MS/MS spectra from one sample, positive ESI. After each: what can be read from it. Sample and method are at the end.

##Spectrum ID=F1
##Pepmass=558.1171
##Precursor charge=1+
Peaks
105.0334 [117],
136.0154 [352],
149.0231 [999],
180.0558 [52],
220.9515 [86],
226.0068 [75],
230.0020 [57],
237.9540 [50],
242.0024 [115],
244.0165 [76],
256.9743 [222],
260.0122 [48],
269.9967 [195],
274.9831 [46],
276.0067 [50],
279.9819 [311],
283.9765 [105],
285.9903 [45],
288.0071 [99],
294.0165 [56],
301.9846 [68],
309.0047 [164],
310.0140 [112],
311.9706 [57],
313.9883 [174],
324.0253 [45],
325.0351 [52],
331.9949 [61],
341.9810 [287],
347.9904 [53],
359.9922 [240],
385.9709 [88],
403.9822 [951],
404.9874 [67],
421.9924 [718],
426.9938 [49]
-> No confident match or formula. RT = 10.2 min

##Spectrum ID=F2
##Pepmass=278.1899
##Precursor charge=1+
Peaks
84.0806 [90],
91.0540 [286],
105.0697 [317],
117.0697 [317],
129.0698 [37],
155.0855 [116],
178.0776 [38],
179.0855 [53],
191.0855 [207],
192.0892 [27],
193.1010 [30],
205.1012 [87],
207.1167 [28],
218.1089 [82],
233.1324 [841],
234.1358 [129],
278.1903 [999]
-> Amitriptyline, C20H23N, [M+H]+, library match (level 2). SMILES CN(C)CCC=C1c2ccccc2CCc2ccccc21 A positional isomer or stereoisomer could give the same spectrum. RT = 10.2 min.
Fragment ions: 84.0806: C5H10N+ | 91.0540: C7H7+ benzyl/tropylium | 105.0697: C8H9+ | 117.0697: C9H9+ | 129.0698: C10H9+ | 155.0855: C12H11+ | 179.0855: C14H11+ loss of C6H13N | 191.0855: C15H11+ loss of C5H13N | 193.1010: C15H13+ loss of C5H11N | 205.1012: C16H13+ (piece *C=C1c2ccccc2CCc2ccccc21) | 207.1167: C16H15+ (piece *C=C1c2ccccc2CCc2ccccc21) | 233.1324: C18H17+ loss of C2H7N | 278.1903: C20H24N+ precursor

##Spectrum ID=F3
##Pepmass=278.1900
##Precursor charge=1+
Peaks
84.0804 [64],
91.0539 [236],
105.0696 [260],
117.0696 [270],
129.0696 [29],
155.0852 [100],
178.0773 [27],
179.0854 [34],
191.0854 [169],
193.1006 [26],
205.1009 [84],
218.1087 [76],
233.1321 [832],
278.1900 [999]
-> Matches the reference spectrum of Amitriptyline. Formula C20H23N, ion [M+H]+, structure CN(C)CCC=C1c2ccccc2CCc2ccccc21. Isomers are not excluded. RT = 10.4 min.
Fragment ions: 84.0804: C5H10N+ | 91.0539: C7H7+ benzyl/tropylium | 105.0696: C8H9+ | 117.0696: C9H9+ | 129.0696: C10H9+ | 155.0852: C12H11+ | 179.0854: C14H11+ loss of C6H13N | 191.0854: C15H11+ loss of C5H13N | 193.1006: C15H13+ loss of C5H11N | 205.1009: C16H13+ (piece *C=C1c2ccccc2CCc2ccccc21) | 233.1321: C18H17+ loss of C2H7N | 278.1900: C20H24N+ precursor

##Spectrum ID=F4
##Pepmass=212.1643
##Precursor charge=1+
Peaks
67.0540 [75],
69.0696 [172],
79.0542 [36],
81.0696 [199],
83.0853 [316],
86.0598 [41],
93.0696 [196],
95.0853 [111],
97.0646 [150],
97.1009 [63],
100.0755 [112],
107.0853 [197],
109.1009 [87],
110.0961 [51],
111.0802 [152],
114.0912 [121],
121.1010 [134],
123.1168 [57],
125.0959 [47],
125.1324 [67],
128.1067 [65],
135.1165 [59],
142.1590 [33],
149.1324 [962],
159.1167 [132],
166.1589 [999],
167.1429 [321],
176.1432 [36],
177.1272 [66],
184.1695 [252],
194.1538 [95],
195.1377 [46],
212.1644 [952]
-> Composition C12H22NO2+; not identified further. (p = 1.00). RT = 10.4 min.
Fragment ions: 67.0540: C5H7+ | 69.0696: C5H9+ | 81.0696: C6H9+ | 83.0853: C6H11+ | 86.0598: C4H8NO+ | 93.0696: C7H9+ | 95.0853: C7H11+ | 97.0646: C6H9O+ | 97.1009: C7H13+ | 100.0755: C5H10NO+ | 107.0853: C8H11+ | 109.1009: C8H13+ | 110.0961: C7H12N+ | 111.0802: C7H11O+ | 114.0912: C6H12NO+ loss of C6H10O | 121.1010: C9H13+ loss of C3H9NO2 | 123.1168: C9H15+ loss of C3H7NO2 | 125.0959: C8H13O+ loss of C4H9NO | 125.1324: C9H17+ loss of C3H5NO2 | 128.1067: C7H14NO+ loss of C5H8O | 135.1165: C10H15+ loss of C2H7NO2 | 149.1324: C11H17+ loss of CH5NO2 | 159.1167: C12H15+ loss of 2 H2O + NH3 | 166.1589: C11H20N+ loss of CH2O2 | 167.1429: C11H19O+ loss of CH3NO | 177.1272: C12H17O+ loss of H2O + NH3 | 184.1695: C11H22NO+ loss of CO | 194.1538: C12H20NO+ loss of H2O | 195.1377: C12H19O2+ loss of NH3 | 212.1644: C12H22NO2+ precursor
Candidates, with the chance of each: 0.16 azacyclotridecane-2,13-dione, O=C1CCCCCCCCCCC(=O)N1 as [M+H]+ | 0.09 12-amino-12-oxododecanoic acid, NC(=O)CCCCCCCCCCC(=O)O as [M+H-H2O]+ (in silico) | 0.75 none of these

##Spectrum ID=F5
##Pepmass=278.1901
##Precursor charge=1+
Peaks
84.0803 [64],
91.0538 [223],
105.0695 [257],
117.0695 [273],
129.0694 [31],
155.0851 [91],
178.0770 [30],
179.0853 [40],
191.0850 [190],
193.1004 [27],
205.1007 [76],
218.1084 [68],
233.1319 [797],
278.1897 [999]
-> Putatively Amitriptyline (C20H23N, [M+H]+): CN(C)CCC=C1c2ccccc2CCc2ccccc21. RT = 10.4 min.
Fragment ions: 84.0803: C5H10N+ | 91.0538: C7H7+ benzyl/tropylium | 105.0695: C8H9+ | 117.0695: C9H9+ | 129.0694: C10H9+ | 155.0851: C12H11+ | 179.0853: C14H11+ loss of C6H13N | 191.0850: C15H11+ loss of C5H13N | 193.1004: C15H13+ loss of C5H11N | 205.1007: C16H13+ (piece *C=C1c2ccccc2CCc2ccccc21) | 233.1319: C18H17+ loss of C2H7N | 278.1897: C20H24N+ precursor

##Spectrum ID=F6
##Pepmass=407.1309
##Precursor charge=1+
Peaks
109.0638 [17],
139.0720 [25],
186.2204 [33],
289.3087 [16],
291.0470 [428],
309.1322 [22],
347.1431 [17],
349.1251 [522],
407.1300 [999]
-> Ion C18H24NaO9+, likely [M+Na]+ of C18H24O9; structure open. (p = 0.95). RT = 10.5 min.
Fragment ions: 139.0720: C6H12NaO2+ | 291.0470: C12H12NaO7+ | 309.1322: C16H21O6+ loss of C2H3NaO3 | 349.1251: C16H22NaO7+ loss of C2H2O2 | 407.1300: C18H24NaO9+ precursor

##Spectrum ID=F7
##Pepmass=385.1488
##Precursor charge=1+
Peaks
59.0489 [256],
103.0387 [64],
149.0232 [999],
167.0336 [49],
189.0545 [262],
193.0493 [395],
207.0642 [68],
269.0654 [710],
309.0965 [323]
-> Ion C18H25O9+, likely [M+H]+ of C18H24O9; structure open. Likely class: Benzene and substituted derivatives. (p = 0.94). RT = 10.5 min.
Fragment ions: 59.0489: C3H7O+ | 103.0387: C4H7O3+ | 149.0232: C8H5O3+ | 167.0336: C8H7O4+ | 189.0545: C11H9O3+ | 193.0493: C10H9O4+ | 207.0642: C11H11O4+ | 269.0654: C12H13O7+ | 309.0965: C15H17O7+ loss of C3H8O2

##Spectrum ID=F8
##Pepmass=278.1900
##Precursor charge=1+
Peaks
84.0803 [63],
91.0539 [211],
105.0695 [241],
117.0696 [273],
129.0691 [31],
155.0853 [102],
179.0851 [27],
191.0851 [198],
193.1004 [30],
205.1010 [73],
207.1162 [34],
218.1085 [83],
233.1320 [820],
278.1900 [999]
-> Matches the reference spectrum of Amitriptyline. Formula C20H23N, ion [M+H]+, structure CN(C)CCC=C1c2ccccc2CCc2ccccc21. RT = 10.5 min.
Fragment ions: 84.0803: C5H10N+ | 91.0539: C7H7+ benzyl/tropylium | 105.0695: C8H9+ | 117.0696: C9H9+ | 129.0691: C10H9+ | 155.0853: C12H11+ | 179.0851: C14H11+ loss of C6H13N | 191.0851: C15H11+ loss of C5H13N | 193.1004: C15H13+ loss of C5H11N | 205.1010: C16H13+ (piece *C=C1c2ccccc2CCc2ccccc21) | 207.1162: C16H15+ (piece *C=C1c2ccccc2CCc2ccccc21) | 218.1085: C17H14+• | 233.1320: C18H17+ loss of C2H7N | 278.1900: C20H24N+ precursor

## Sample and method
Source given for the study: environmental samples
Mass spectrometer: Q Exactive
Preparation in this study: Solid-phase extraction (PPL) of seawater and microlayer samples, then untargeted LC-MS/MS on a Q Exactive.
Sample: extract: solid-phase extraction (PPL); setting: seaspray mesocosm; material: sea surface microlayer
Data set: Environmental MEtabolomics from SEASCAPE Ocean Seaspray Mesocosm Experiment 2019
